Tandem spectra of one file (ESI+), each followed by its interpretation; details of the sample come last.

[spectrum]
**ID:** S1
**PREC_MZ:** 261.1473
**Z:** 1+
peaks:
* [135.0799,3] <C9H11O+>
* [139.0749,6] <C8H11O2+>
* [149.0592,6] <C9H9O2+>
* [149.0954,3] <C10H13O+>
* [173.0952,2] <C12H13O+ loss of C4H8O2>
* [175.1111,2] <C12H15O+ loss of C4H6O2>
* [177.0903,5] <C11H13O2+ loss of C5H8O>
* [187.1111,4] <C13H15O+ loss of C3H6O2>
* [189.0903,3]
* [191.1059,6] <C12H15O2+ loss of C4H6O>
* [201.1266,6] <C14H17O+ loss of C2H4O2>
* [205.0853,3] <C12H13O3+ loss of C4H8>
* [205.1215,3]
* [215.1422,34] <C15H19O+ loss of CH2O2>
* [233.1522,4] <C15H21O2+ loss of CO>
* [243.1370,55] <C16H19O2+ loss of H2O>
* [243.1732,5]
* [261.1473,100] <C16H21O3+ precursor>
Interpretation: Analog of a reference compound (CCC=Cc1oc(O)c2c1CCC=C2); mass difference +70.0419, +C4H6O. 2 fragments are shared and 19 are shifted. That gives C16H20O3 ([M+H]+). The link is tentative. It comes off at 573 s.

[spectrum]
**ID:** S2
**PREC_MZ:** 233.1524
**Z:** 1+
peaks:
* [111.0436,1] <C6H7O2+>
* [111.0799,1] <C7H11O+>
* [135.0799,4] <C9H11O+ loss of C6H10O>
* [149.0592,10] <C9H9O2+ loss of C6H12>
* [149.0956,1] <C10H13O+ loss of C5H8O>
* [149.1320,1] <C11H17+ loss of C4H4O2>
* [159.0800,1] <C11H11O+ loss of C4H10O>
* [163.1111,2] <C11H15O+ loss of C4H6O>
* [163.1476,1] <C12H19+ loss of C3H2O2>
* [177.0903,3] <C11H13O2+ loss of C4H8>
* [177.1267,1] <C12H17O+ loss of C3H4O>
* [177.1631,1] <C13H21+ loss of C2O2>
* [187.1109,2] <C13H15O+ loss of C2H6O>
* [191.1059,1] <C12H15O2+ loss of C3H6>
* [205.1216,5] <C13H17O2+ loss of C2H4>
* [215.1056,1]
* [215.1423,6] <C15H19O+ loss of H2O>
* [233.1522,100] <C15H21O2+ precursor>
Interpretation: Composition C15H21O2+; not identified further. It comes off at 591 s.

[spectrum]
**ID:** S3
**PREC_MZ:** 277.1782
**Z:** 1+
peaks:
* [149.0592,2]
* [155.1060,4] <C9H15O2+>
* [165.0538,9] <C9H9O3+>
* [165.0905,2]
* [193.1215,2]
* [221.1163,65] <C13H17O3+ loss of C4H8>
* [233.1890,1]
* [249.1836,1]
* [259.1679,2]
* [277.1785,100] <C17H25O3+ precursor>
Interpretation: Composition C17H25O3+; not identified further. It comes off at 601 s.

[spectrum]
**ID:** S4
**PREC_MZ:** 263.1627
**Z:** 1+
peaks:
* [95.0849,14] <C7H11+>
* [99.0798,17] <C6H11O+>
* [113.0956,40] <C7H13O+>
* [123.0799,14] <C8H11O+>
* [135.0800,37] <C9H11O+>
* [141.0906,71] <C8H13O2+>
* [149.0592,63] <C9H9O2+>
* [161.0955,14] <C11H13O+>
* [165.0904,22] <C10H13O2+ loss of C6H10O>
* [175.1112,20] <C12H15O+ loss of C4H8O2>
* [177.0904,25] <C11H13O2+ loss of C5H10O>
* [179.0697,16] <C10H11O3+ loss of C6H12>
* [189.1269,61] <C13H17O+ loss of C3H6O2>
* [191.1057,20] <C12H15O2+ loss of C4H8O>
* [217.1216,49] <C14H17O2+ loss of C2H6O>
* [235.1321,28] <C14H19O3+ loss of C2H4>
* [245.1528,75] <C16H21O2+ loss of H2O>
* [263.1631,100] <C16H23O3+ precursor>
Interpretation: Composition C16H23O3+; not identified further. It comes off at 537 s.

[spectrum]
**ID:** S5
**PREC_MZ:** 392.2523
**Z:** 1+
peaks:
* [207.1120,6] <C11H15N2O2+>
* [224.1385,3]
* [308.1954,100] <C16H26N3O3+ loss of C5H8O>
* [374.2421,41] <C21H32N3O3+ loss of H2O>
* [392.2526,20] <C21H34N3O4+ precursor>
Interpretation: Likely formula C21H33N3O4 ([M+H]+, ion C21H34N3O4+). Class: Benzene and substituted derivatives. It comes off at 628 s.
Ranked candidates for C21H33N3O4 [M+H]+: CC(C)(C)C(=O)Nc1cc(NC(=O)C(C)(C)C)c(O)c(NC(=O)C(C)(C)C)c1 (in silico) (0.04); CC(C)CC(=O)Nc1cc(NC(=O)CC(C)C)c(O)c(NC(=O)CC(C)C)c1 (in silico) (0.04); CCCCC(=O)Nc1cc(NC(=O)CCCC)c(O)c(NC(=O)CCCC)c1 (in silico) (0.03); something else (0.89)

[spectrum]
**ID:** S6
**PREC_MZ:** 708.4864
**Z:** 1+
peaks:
* [121.0642,19] <C8H9O+>
* [131.0698,10] <C6H11O3+>
* [133.0854,100] <C6H13O3+>
* [147.0799,17] <C10H11O+>
* [149.0956,7] <C10H13O+>
* [165.0904,23] <C10H13O2+>
* [167.1061,4]
* [175.0959,5] <C8H15O4+>
* [177.1114,26] <C8H17O4+>
* [191.1057,7] <C12H15O2+>
* [193.1216,4]
* [209.1163,10] <C12H17O3+>
* [211.1320,4]
* [233.1890,55] <C16H25O+>
* [259.2046,8] <C18H27O+>
* [275.2362,4]
* [277.2151,90] <C18H29O2+>
* [321.2417,7] <C20H33O3+>
Interpretation: Likely formula C36H66O12 ([M+NH4]+, ion C36H70NO12+). It comes off at 629 s.
Ranked candidates for C36H66O12 [M+NH4]+: Octoxynol-11, CC(C)(C)CC(C)(C)c1ccc(OCCOCCOCCOCCOCCOCCOCCOCCOCCOCCOCCO)cc1 (0.44); CCCCCCCCc1ccc(OCCOCCOCCOCCOCCOCCOCCOCCOCCOCCOCCO)cc1 (0.20); something else (0.36)

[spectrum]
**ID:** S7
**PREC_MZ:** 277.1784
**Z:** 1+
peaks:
* [95.0849,6] <C7H11+>
* [109.1007,5] <C8H13+>
* [135.0800,5] <C9H11O+>
* [137.0957,10] <C9H13O+>
* [149.0592,18] <C9H9O2+>
* [149.0956,4] <C10H13O+>
* [155.1062,48] <C9H15O2+>
* [165.0537,4] <C9H9O3+>
* [165.0906,12] <C10H13O2+>
* [179.0693,3] <C10H11O3+ loss of C7H14>
* [193.0855,4] <C11H13O3+ loss of C6H12>
* [219.1372,3] <C14H19O2+ loss of C3H6O>
* [221.1166,38] <C13H17O3+ loss of C4H8>
* [231.1735,3] <C16H23O+ loss of CH2O2>
* [233.1893,10] <C16H25O+ loss of CO2>
* [259.1684,16] <C17H23O2+ loss of H2O>
* [259.2058,3]
* [277.1784,100] <C17H25O3+ precursor>
Interpretation: Composition C17H25O3+; not identified further. It comes off at 668 s.

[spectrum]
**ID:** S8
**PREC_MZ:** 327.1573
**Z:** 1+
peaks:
* [105.0692,4]
* [121.0278,7] <C7H5O2+>
* [149.0591,100] <C9H9O2+>
* [177.0539,6] <C10H9O3+>
* [177.0902,3]
* [205.0850,82] <C12H13O3+>
* [281.1162,3]
* [298.1186,2]
* [309.1471,48] <C20H21O3+ loss of H2O>
* [327.1602,3] <C20H23O4+ precursor>
Interpretation: Composition C20H23O4+; not identified further. Class: Organooxygen compounds. It comes off at 572 s.

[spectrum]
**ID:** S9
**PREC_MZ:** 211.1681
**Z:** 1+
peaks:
* [95.0485,2] <C6H7O+>
* [95.0848,23] <C7H11+>
* [97.1005,9] <C7H13+>
* [99.0799,2] <C6H11O+>
* [109.0642,8] <C7H9O+>
* [109.1006,33] <C8H13+>
* [113.0590,5] <C6H9O2+ loss of C7H14>
* [123.0799,19] <C8H11O+ loss of C5H12O>
* [123.1163,17] <C9H15+ loss of C4H8O2>
* [127.0748,23] <C7H11O2+ loss of C6H12>
* [137.0955,7] <C9H13O+ loss of C4H10O>
* [141.0904,13] <C8H13O2+ loss of C5H10>
* [151.1111,4] <C10H15O+ loss of C3H8O>
* [151.1473,2] <C11H19+ loss of C2H4O2>
* [155.1060,5] <C9H15O2+ loss of C4H8>
* [165.1630,26] <C12H21+ loss of CH2O2>
* [193.1580,6] <C13H21O+ loss of H2O>
* [211.1686,100] <C13H23O2+ precursor>
Interpretation: Likely formula C13H22O2 ([M+H]+, ion C13H23O2+). It comes off at 601 s.
Ranked candidates for C13H22O2 [M+H]+: 2-heptyl-3,4-dimethyl-2H-furan-5-one, CCCCCCCC1OC(=O)C(C)=C1C (0.17); 5-methyl-3-(5-methylheptyl)furan-2(5H)-one, CCC(C)CCCCC1=CC(C)OC1=O (0.04); 3-nonylideneoxolan-2-one, CCCCCCCCC=C1CCOC1=O (0.03); something else (0.76)

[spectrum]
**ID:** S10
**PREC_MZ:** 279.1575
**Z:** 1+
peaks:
* [109.1004,5] <C8H13+>
* [121.1008,4]
* [123.1160,4] <C9H15+>
* [135.1160,3]
* [137.0954,10] <C9H13O+>
* [139.1111,4]
* [149.0227,100] <C8H5O3+>
* [149.0592,4]
* [149.1324,4]
* [151.1107,2]
* [151.1474,2]
* [177.1261,3]
* [191.1429,2]
* [219.1745,2]
* [223.1209,4]
* [243.2084,2]
* [261.1857,2]
* [261.2207,7]
Interpretation: Likely formula C16H22O4 ([M+H]+, ion C16H23O4+). Class: Benzene and substituted derivatives. It comes off at 599 s.
Ranked candidates for C16H22O4 [M+H]+: Dibutyl phthalate, CCCCOC(=O)c1ccccc1C(=O)OCCCC (0.30); Diisobutyl phthalate, CC(C)COC(=O)c1ccccc1C(=O)OCC(C)C (0.05); something else (0.65)

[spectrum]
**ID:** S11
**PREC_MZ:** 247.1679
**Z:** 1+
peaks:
* [125.0955,4] <C8H13O+>
* [135.0799,4] <C9H11O+>
* [149.0592,8] <C9H9O2+ loss of C7H14>
* [149.0955,4] <C10H13O+ loss of C6H10O>
* [151.0748,1] <C9H11O2+ loss of C7H12>
* [159.0800,2] <C11H11O+ loss of C5H12O>
* [163.0747,4] <C10H11O2+ loss of C6H12>
* [163.1113,6] <C11H15O+ loss of C5H8O>
* [173.0954,3] <C12H13O+ loss of C4H10O>
* [175.1110,3] <C12H15O+ loss of C4H8O>
* [177.0903,32] <C11H13O2+ loss of C5H10>
* [187.1110,2] <C13H15O+ loss of C3H8O>
* [191.1060,20] <C12H15O2+ loss of C4H8>
* [201.1267,6] <C14H17O+ loss of C2H6O>
* [203.1422,4] <C14H19O+ loss of C2H4O>
* [219.1372,2] <C14H19O2+ loss of C2H4>
* [229.1578,15] <C16H21O+ loss of H2O>
* [247.1682,100] <C16H23O2+ precursor>
Interpretation: Composition C16H23O2+; not identified further. It comes off at 655 s.

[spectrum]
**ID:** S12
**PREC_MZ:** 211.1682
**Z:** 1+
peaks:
* [95.0485,3] <C6H7O+>
* [95.0849,16] <C7H11+>
* [97.1006,5] <C7H13+>
* [109.0642,16] <C7H9O+>
* [109.1006,27] <C8H13+>
* [111.1163,3] <C8H15+>
* [113.0592,4] <C6H9O2+ loss of C7H14>
* [119.0485,2]
* [123.0799,9] <C8H11O+ loss of C5H12O>
* [123.1163,16] <C9H15+ loss of C4H8O2>
* [127.0749,48] <C7H11O2+ loss of C6H12>
* [137.0958,4] <C9H13O+ loss of C4H10O>
* [141.0905,5] <C8H13O2+ loss of C5H10>
* [151.1109,3] <C10H15O+ loss of C3H8O>
* [155.1063,3] <C9H15O2+ loss of C4H8>
* [165.1632,26] <C12H21+ loss of CH2O2>
* [193.1582,2] <C13H21O+ loss of H2O>
* [211.1686,100] <C13H23O2+ precursor>
Interpretation: Likely formula C13H22O2 ([M+H]+, ion C13H23O2+). It comes off at 667 s.
Ranked candidates for C13H22O2 [M+H]+: 2-heptyl-3,4-dimethyl-2H-furan-5-one, CCCCCCCC1OC(=O)C(C)=C1C (0.17); 5-methyl-3-(5-methylheptyl)furan-2(5H)-one, CCC(C)CCCCC1=CC(C)OC1=O (0.04); 3-nonylideneoxolan-2-one, CCCCCCCCC=C1CCOC1=O (0.03); something else (0.76)

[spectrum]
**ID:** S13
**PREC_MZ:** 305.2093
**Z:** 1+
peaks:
* [99.0433,7] <C5H7O2+>
* [121.1005,11] <C9H13+>
* [123.0798,9] <C8H11O+>
* [123.1163,67] <C9H15+>
* [127.0748,14] <C7H11O2+>
* [135.0798,8] <C9H11O+>
* [137.1319,16] <C10H17+>
* [141.1267,7] <C9H17O+>
* [149.0591,26] <C9H9O2+>
* [155.1426,11] <C10H19O+>
* [165.0905,7] <C10H13O2+>
* [165.1267,22] <C11H17O+>
* [177.0903,10] <C11H13O2+>
* [183.1372,44] <C11H19O2+>
* [219.1369,7] <C14H19O2+ loss of C5H10O>
* [249.0689,10]
* [287.1990,17] <C19H27O2+ loss of H2O>
* [305.2092,100] <C19H29O3+ precursor>
Interpretation: Composition C19H29O3+; not identified further. It comes off at 673 s.

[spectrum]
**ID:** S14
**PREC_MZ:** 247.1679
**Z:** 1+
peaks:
* [125.0956,4] <C8H13O+>
* [135.0799,5] <C9H11O+>
* [149.0592,8] <C9H9O2+ loss of C7H14>
* [149.0956,6] <C10H13O+ loss of C6H10O>
* [163.0748,4] <C10H11O2+ loss of C6H12>
* [163.1113,7] <C11H15O+ loss of C5H8O>
* [173.0954,4] <C12H13O+ loss of C4H10O>
* [175.1111,4] <C12H15O+ loss of C4H8O>
* [177.0903,27] <C11H13O2+ loss of C5H10>
* [187.1111,3] <C13H15O+ loss of C3H8O>
* [189.1269,3] <C13H17O+ loss of C3H6O>
* [191.1060,25] <C12H15O2+ loss of C4H8>
* [201.1268,7] <C14H17O+ loss of C2H6O>
* [203.1424,3] <C14H19O+ loss of C2H4O>
* [219.1375,2] <C14H19O2+ loss of C2H4>
* [219.1738,3] <C15H23O+ loss of CO>
* [229.1578,16] <C16H21O+ loss of H2O>
* [247.1682,100] <C16H23O2+ precursor>
Interpretation: Composition C16H23O2+; not identified further. It comes off at 589 s.

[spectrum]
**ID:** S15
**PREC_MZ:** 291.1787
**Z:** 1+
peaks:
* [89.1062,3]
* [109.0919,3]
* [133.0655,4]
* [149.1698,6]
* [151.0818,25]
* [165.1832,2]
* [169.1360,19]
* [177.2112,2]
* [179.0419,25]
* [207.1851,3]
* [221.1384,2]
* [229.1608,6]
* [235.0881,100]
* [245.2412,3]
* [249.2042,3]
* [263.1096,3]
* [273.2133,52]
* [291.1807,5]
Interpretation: No annotation. It comes off at 667 s.

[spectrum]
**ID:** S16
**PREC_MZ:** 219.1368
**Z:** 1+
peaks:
* [97.0642,1] <C6H9O+>
* [107.0486,1] <C7H7O+>
* [135.0800,4] <C9H11O+ loss of C5H8O>
* [145.0641,1] <C10H9O+ loss of C4H10O>
* [147.0800,1] <C10H11O+ loss of C4H8O>
* [149.0592,13] <C9H9O2+ loss of C5H10>
* [149.0955,1] <C10H13O+ loss of C4H6O>
* [163.0747,1] <C10H11O2+ loss of C4H8>
* [173.0955,5] <C12H13O+ loss of C2H6O>
* [175.1111,2] <C12H15O+ loss of C2H4O>
* [177.0900,2] <C11H13O2+ loss of C3H6>
* [177.1267,1] <C12H17O+ loss of C2H2O>
* [191.0698,1]
* [191.1061,5] <C12H15O2+ loss of C2H4>
* [191.1432,1] <C13H19O+ loss of CO>
* [192.1012,2]
* [201.1267,7] <C14H17O+ loss of H2O>
* [219.1371,100] <C14H19O2+ precursor>
Interpretation: Composition C14H19O2+; not identified further. It comes off at 519 s.

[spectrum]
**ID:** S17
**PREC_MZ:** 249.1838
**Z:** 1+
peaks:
* [109.1006,4] <C8H13+>
* [135.0798,8] <C9H11O+>
* [149.0592,5] <C9H9O2+>
* [149.0955,3] <C10H13O+>
* [151.0747,6] <C9H11O2+ loss of C7H14>
* [161.0954,10] <C11H13O+ loss of C5H12O>
* [163.1111,2] <C11H15O+ loss of C5H10O>
* [165.0904,5] <C10H13O2+ loss of C6H12>
* [175.1110,7] <C12H15O+ loss of C4H10O>
* [176.1192,2] <C12H16O+•>
* [177.1266,1] <C12H17O+ loss of C4H8O>
* [179.1059,7] <C11H15O2+ loss of C5H10>
* [189.1266,2] <C13H17O+ loss of C3H8O>
* [193.1216,7] <C12H17O2+ loss of C4H8>
* [231.1365,2]
* [231.1737,7] <C16H23O+ loss of H2O>
* [231.2094,2]
* [249.1840,100] <C16H25O2+ precursor>
Interpretation: Composition C16H25O2+; not identified further. It comes off at 664 s.

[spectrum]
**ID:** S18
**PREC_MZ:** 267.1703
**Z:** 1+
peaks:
* [98.9836,100] <H4O4P+>
* [109.1008,3]
* [155.0463,16] <C4H12O4P+>
* [209.1893,4]
* [211.1088,5] <C8H20O4P+ from *OP(=O)(OCCCC)OCCCC>
* [225.2209,2]
* [249.2207,2]
Interpretation: [M+H]+ of C12H27O4P: Tributyl phosphate, CCCCOP(=O)(OCCCC)OCCCC. Class: Organic phosphoric acids and derivatives. It comes off at 655 s.
Ranked candidates for C12H27O4P [M+H]+: Tributyl phosphate, CCCCOP(=O)(OCCCC)OCCCC (0.90); something else (0.10)

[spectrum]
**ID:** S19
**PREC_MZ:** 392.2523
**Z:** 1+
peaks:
* [207.1120,5] <C11H15N2O2+>
* [224.1387,3]
* [308.1955,100] <C16H26N3O3+ loss of C5H8O>
* [374.2422,40] <C21H32N3O3+ loss of H2O>
* [392.2527,20] <C21H34N3O4+ precursor>
Interpretation: Likely formula C21H33N3O4 ([M+H]+, ion C21H34N3O4+). Class: Benzene and substituted derivatives. It comes off at 565 s.
Ranked candidates for C21H33N3O4 [M+H]+: CC(C)(C)C(=O)Nc1cc(NC(=O)C(C)(C)C)c(O)c(NC(=O)C(C)(C)C)c1 (in silico) (0.04); CC(C)CC(=O)Nc1cc(NC(=O)CC(C)C)c(O)c(NC(=O)CC(C)C)c1 (in silico) (0.04); CCCCC(=O)Nc1cc(NC(=O)CCCC)c(O)c(NC(=O)CCCC)c1 (in silico) (0.03); something else (0.89)

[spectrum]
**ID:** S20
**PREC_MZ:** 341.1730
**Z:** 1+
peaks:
* [91.0536,6] <C7H7+>
* [105.0693,3]
* [121.0279,7] <C7H5O2+>
* [138.1271,3]
* [149.0226,9] <C8H5O3+>
* [149.0592,89] <C9H9O2+>
* [163.0750,3]
* [165.0901,3]
* [177.0903,45] <C11H13O2+>
* [191.1059,71] <C12H15O2+>
* [193.0487,10] <C10H9O4+>
* [219.1008,100] <C13H15O3+>
* [229.0676,3]
* [268.2048,3]
* [271.1237,3]
* [281.1528,3]
* [297.0382,4]
* [323.1616,4] <C21H23O3+ loss of H2O>
Interpretation: Composition C21H25O4+; not identified further. It comes off at 650 s.

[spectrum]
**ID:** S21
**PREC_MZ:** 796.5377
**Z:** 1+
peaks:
* [121.0642,20] <C8H9O+>
* [131.0697,11] <C6H11O3+>
* [133.0854,100] <C6H13O3+>
* [147.0799,19] <C10H11O+>
* [149.0956,8] <C10H13O+>
* [165.0904,21] <C10H13O2+>
* [167.1062,4]
* [175.0957,7] <C8H15O4+>
* [177.1114,23] <C8H17O4+>
* [191.1062,7] <C12H15O2+>
* [193.1218,4] <C12H17O2+>
* [209.1163,8] <C12H17O3+>
* [221.1378,4] <C10H21O5+>
* [233.1891,65] <C16H25O+>
* [259.2045,10] <C18H27O+>
* [275.2363,5] <C19H31O+>
* [277.2152,93] <C18H29O2+>
* [321.2411,6] <C20H33O3+>
Interpretation: Likely formula C40H74O14 ([M+NH4]+, ion C40H78NO14+). It comes off at 645 s.
Ranked candidates for C40H74O14 [M+NH4]+: Triton X-100.13, CC(C)(C)CC(C)(C)c1ccc(OCCOCCOCCOCCOCCOCCOCCOCCOCCOCCOCCOCCOCCO)cc1 (0.46); CCCCCCCCc1ccc(OCCOCCOCCOCCOCCOCCOCCOCCOCCOCCOCCOCCOCCO)cc1 (0.13); something else (0.41)

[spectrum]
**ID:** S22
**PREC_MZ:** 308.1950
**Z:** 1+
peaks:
* [207.1005,100] <C12H15O3+>
* [224.1468,48]
* [225.1288,11]
* [290.2155,10]
* [291.1663,17]
Interpretation: Composition C16H26N3O3+; not identified further. It comes off at 618 s.

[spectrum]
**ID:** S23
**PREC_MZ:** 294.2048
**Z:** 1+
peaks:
* [136.0751,3]
* [150.0623,3]
* [161.0956,14] <C11H13O+>
* [165.0541,4]
* [175.1109,4]
* [203.1059,40]
* [221.1163,100] <C13H17O3+ loss of C4H11N>
* [276.2292,3]
* [294.2074,8] <C17H28NO3+ precursor>
Interpretation: Likely formula C17H24O3 ([M+NH4]+, ion C17H28NO3+). Class: Benzene and substituted derivatives. It comes off at 618 s.

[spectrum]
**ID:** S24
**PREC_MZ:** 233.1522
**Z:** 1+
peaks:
* [111.0798,1] <C7H11O+>
* [135.0799,6] <C9H11O+ loss of C6H10O>
* [135.1164,1] <C10H15+ loss of C5H6O2>
* [149.0592,9] <C9H9O2+ loss of C6H12>
* [149.0955,1] <C10H13O+ loss of C5H8O>
* [149.1320,1] <C11H17+ loss of C4H4O2>
* [159.0797,1] <C11H11O+ loss of C4H10O>
* [163.1112,3] <C11H15O+ loss of C4H6O>
* [163.1476,1] <C12H19+ loss of C3H2O2>
* [177.0903,4] <C11H13O2+ loss of C4H8>
* [177.1265,1] <C12H17O+ loss of C3H4O>
* [177.1630,1] <C13H21+ loss of C2O2>
* [187.1111,3] <C13H15O+ loss of C2H6O>
* [191.1060,2] <C12H15O2+ loss of C3H6>
* [205.1216,5] <C13H17O2+ loss of C2H4>
* [215.1057,1]
* [215.1424,7] <C15H19O+ loss of H2O>
* [233.1521,100] <C15H21O2+ precursor>
Interpretation: Composition C15H21O2+; not identified further. It comes off at 661 s.

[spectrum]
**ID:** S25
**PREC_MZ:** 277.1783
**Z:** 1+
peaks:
* [93.0692,1]
* [109.1006,9] <C8H13+>
* [135.0795,2]
* [137.0956,3] <C9H13O+>
* [149.0591,12] <C9H9O2+>
* [155.1062,5] <C9H15O2+>
* [165.0538,8] <C9H9O3+>
* [165.0906,2]
* [189.1270,2]
* [193.1214,2] <C12H17O2+ loss of C5H8O>
* [215.1423,2]
* [217.1579,5] <C15H21O+ loss of C2H4O2>
* [221.1163,59] <C13H17O3+ loss of C4H8>
* [233.1888,2]
* [249.1835,1]
* [259.1681,7] <C17H23O2+ loss of H2O>
* [277.1786,100] <C17H25O3+ precursor>
Interpretation: Composition C17H25O3+; not identified further. It comes off at 540 s.

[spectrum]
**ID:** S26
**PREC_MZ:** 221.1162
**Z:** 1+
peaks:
* [125.0590,1] <C7H9O2+ loss of C6H8O>
* [133.0641,1]
* [133.1007,1]
* [135.0802,1] <C9H11O+ loss of C4H6O2>
* [137.0592,6] <C8H9O2+ loss of C5H8O>
* [147.0799,3] <C10H11O+ loss of C3H6O2>
* [149.0953,1]
* [151.0748,3] <C9H11O2+ loss of C4H6O>
* [151.1111,2] <C10H15O+ loss of C3H2O2>
* [161.0954,1] <C11H13O+ loss of C2H4O2>
* [165.0539,20] <C9H9O3+ loss of C4H8>
* [165.0906,2] <C10H13O2+ loss of C3H4O>
* [175.1110,3] <C12H15O+ loss of CH2O2>
* [179.1059,7] <C11H15O2+ loss of C2H2O>
* [193.1215,13] <C12H17O2+ loss of CO>
* [203.1065,1]
* [203.1423,2]
* [221.1165,100] <C13H17O3+ precursor>
Interpretation: Composition C13H17O3+; not identified further. It comes off at 618 s.

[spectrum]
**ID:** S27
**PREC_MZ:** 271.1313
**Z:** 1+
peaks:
* [121.0278,18] <C7H5O2+>
* [121.0641,8] <C8H9O+>
* [149.0592,100] <C9H9O2+>
* [243.1006,7] <C15H15O3+ loss of C2H4>
* [271.1317,77] <C17H19O3+ precursor>
Interpretation: Composition C17H19O3+; not identified further. Class: Benzene and substituted derivatives. It comes off at 656 s.

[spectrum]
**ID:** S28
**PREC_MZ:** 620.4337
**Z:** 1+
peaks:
* [121.0641,19] <C8H9O+>
* [131.0697,6] <C6H11O3+>
* [133.0854,100] <C6H13O3+>
* [134.0885,19]
* [147.0797,11] <C10H11O+>
* [165.0905,30] <C10H13O2+>
* [166.0940,10]
* [177.1112,24] <C8H17O4+>
* [178.1149,8]
* [209.1161,10] <C12H17O3+>
* [210.1192,6]
* [233.1889,31] <C16H25O+>
* [234.1925,25]
* [277.2152,51] <C18H29O2+>
* [278.2182,59]
* [322.2431,6]
* [565.2101,23]
* [604.4117,6]
Interpretation: Likely formula C32H58O10 ([M+NH4]+, ion C32H62NO10+). It comes off at 642 s.
Ranked candidates for C32H58O10 [M+NH4]+: Igepal CA, CC(C)(C)CC(C)(C)c1ccc(OCCOCCOCCOCCOCCOCCOCCOCCOCCO)cc1 (0.44); CCCCCCCCc1ccc(OCCOCCOCCOCCOCCOCCOCCOCCOCCO)cc1 (0.08); something else (0.48)

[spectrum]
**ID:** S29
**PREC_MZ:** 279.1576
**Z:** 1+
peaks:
* [109.1007,5] <C8H13+>
* [121.1005,4]
* [123.0802,2]
* [123.1160,3]
* [137.0956,11] <C9H13O+>
* [139.1117,4] <C9H15O+>
* [149.0228,100] <C8H5O3+>
* [149.0593,7] <C9H9O2+>
* [149.1328,4]
* [151.1106,3]
* [151.1475,2]
* [177.1274,3]
* [191.1440,2]
* [193.1574,2]
* [219.1745,3]
* [223.1211,3]
* [261.1836,3]
* [261.2212,8]
Interpretation: Likely formula C16H22O4 ([M+H]+, ion C16H23O4+). Class: Benzene and substituted derivatives. It comes off at 539 s.
Ranked candidates for C16H22O4 [M+H]+: Dibutyl phthalate, CCCCOC(=O)c1ccccc1C(=O)OCCCC (0.30); Diisobutyl phthalate, CC(C)COC(=O)c1ccccc1C(=O)OCC(C)C (0.07); MEHP, CCCCC(CC)COC(=O)c1ccccc1C(=O)O (0.06); Octyl hydrogen phthalate, CCCCCCCCOC(=O)c1ccccc1C(=O)O (0.05); something else (0.52)

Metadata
Species: Homo sapiens
MS platform: LTQ Orbitrap Velos
Study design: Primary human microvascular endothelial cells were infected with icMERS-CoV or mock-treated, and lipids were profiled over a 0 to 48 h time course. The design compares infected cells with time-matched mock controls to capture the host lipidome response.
Time: 48 h
Method: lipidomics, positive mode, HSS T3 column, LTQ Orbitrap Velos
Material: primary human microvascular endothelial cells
Extract: MPLEx chloroform phase (lipids)
Treatment: icMERS-CoV infection
Data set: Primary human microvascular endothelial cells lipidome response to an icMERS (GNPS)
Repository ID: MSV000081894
